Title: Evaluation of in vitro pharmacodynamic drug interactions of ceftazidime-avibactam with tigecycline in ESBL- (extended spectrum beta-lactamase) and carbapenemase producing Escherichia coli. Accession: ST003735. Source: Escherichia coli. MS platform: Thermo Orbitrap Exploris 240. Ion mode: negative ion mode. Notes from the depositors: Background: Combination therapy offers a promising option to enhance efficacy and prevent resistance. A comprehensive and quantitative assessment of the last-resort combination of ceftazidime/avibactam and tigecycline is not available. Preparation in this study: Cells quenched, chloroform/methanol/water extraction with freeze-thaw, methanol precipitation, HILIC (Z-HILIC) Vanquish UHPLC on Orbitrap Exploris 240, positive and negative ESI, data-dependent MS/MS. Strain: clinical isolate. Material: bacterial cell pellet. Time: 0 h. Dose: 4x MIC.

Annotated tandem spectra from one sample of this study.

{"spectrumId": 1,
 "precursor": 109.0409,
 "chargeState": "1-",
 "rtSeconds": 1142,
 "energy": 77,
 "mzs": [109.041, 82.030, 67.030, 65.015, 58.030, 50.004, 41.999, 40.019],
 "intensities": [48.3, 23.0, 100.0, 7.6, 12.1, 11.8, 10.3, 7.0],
 "label": ["C5H5N2O- (precursor)", "C4H4NO- (loss of HCN)", "C3H3N2- (loss of C2H2O)", "C3HN2- (loss of C2H4O)", "", "C3N- (loss of C2H5NO)", "CNO- (loss of C4H5N)", "C2H2N- (loss of C3H3NO)"]}
Interpretation: Likely formula C5H6N2O ([M-H]-, ion C5H5N2O-).
Possible structures for C5H6N2O [M-H]- (probability): N-[(Z)-2-cyanoethenyl]acetamide, CC(=O)NC=CC#N, p=0.30; N-(1-cyanoethenyl)acetamide, C=C(C#N)NC(C)=O, p=0.08; other, p=0.62

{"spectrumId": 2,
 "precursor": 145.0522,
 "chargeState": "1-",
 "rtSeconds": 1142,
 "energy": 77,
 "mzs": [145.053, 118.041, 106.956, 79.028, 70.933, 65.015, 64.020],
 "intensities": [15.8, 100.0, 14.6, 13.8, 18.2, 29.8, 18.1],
 "label": ["C7H5N4- (precursor)", "C6H4N3- (loss of HCN)", "", "", "", "C3HN2- (loss of C4H4N2)", "C4H2N- (loss of C3H3N3)"]}
Interpretation: Likely formula C7H6N4 ([M-H]-, ion C7H5N4-).

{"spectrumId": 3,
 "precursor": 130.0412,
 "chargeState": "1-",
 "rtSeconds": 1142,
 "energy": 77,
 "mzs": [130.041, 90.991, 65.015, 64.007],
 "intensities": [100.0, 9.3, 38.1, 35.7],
 "label": ["C7H4N3- (precursor)", "", "C3HN2- (loss of C4H3N)", "C3N2-•"]}
Interpretation: Likely formula C7H5N3 ([M-H]-, ion C7H4N3-).
